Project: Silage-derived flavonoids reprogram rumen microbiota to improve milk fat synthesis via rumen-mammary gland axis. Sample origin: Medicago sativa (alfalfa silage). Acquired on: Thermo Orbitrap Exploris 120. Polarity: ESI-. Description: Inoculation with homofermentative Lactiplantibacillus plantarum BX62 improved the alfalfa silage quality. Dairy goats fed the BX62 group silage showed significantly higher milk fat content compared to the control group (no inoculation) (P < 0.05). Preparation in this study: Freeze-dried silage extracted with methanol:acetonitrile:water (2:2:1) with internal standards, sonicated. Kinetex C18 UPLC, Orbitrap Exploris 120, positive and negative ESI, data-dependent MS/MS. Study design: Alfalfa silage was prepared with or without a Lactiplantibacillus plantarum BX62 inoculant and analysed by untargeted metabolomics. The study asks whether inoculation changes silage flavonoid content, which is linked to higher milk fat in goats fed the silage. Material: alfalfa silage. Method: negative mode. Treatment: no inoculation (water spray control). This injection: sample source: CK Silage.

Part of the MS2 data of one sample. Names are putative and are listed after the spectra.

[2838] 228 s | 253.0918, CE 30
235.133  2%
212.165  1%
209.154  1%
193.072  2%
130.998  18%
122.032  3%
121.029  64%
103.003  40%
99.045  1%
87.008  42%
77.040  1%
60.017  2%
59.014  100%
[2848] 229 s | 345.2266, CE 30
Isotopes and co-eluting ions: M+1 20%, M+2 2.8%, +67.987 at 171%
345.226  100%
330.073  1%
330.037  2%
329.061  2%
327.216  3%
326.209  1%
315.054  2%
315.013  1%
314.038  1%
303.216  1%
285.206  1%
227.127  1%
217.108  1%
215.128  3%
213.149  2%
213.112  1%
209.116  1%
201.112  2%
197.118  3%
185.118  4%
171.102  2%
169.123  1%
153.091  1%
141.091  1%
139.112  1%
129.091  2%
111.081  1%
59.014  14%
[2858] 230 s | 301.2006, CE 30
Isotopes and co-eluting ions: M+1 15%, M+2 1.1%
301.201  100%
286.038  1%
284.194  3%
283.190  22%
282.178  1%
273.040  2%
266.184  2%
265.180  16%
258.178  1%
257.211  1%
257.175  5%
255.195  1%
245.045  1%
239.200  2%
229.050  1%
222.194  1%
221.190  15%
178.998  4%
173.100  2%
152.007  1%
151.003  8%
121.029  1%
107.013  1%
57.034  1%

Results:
2838 (253.0918): The ion is C9H17O8-.
Chance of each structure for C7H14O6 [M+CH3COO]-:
  Quebrachitol, COC1C(O)C(O)C(O)C(O)C1O 0.10
  Methyl beta-galactoside, COC1OC(CO)C(O)C(O)C1O 0.04
  none of these 0.86
Assigned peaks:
  59.014 C2H3O2-
  87.008 C3H3O3-
  103.003 C3H3O4-
  121.029 C7H5O2-
  130.998 C4H3O5-
2848 (345.2266): Ion C18H33O6-, likely [M-H]- of C18H34O6; structure open.
Assigned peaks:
  59.014 C2H3O2-
  111.081 C7H11O-
  129.091 C7H13O2-
  139.112 C9H15O-
  141.091 C8H13O2-
  153.091 C9H13O2-
  169.123 C10H17O2-
  171.102 C9H15O3-
  185.118 C10H17O3-
  197.118 C11H17O3-
  201.112 C10H17O4-
  213.112 C11H17O4-
  213.149 C12H21O3-
  215.128 C11H19O4-
  217.108 C10H17O5-
  285.206 C16H29O4-
  303.216 C16H31O5-
  327.216 C18H31O5-
  345.226 C18H33O6- (precursor)
2858 (301.2006): The ion is C16H29O5-.
Assigned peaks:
  121.029 C7H5O2-
  221.190 C15H25O-
  239.200 C15H27O2-
  255.195 C15H27O3-
  257.175 C14H25O4-
  257.211 C15H29O3-
  265.180 C16H25O3-
  283.190 C16H27O4-
  301.201 C16H29O5- (precursor)
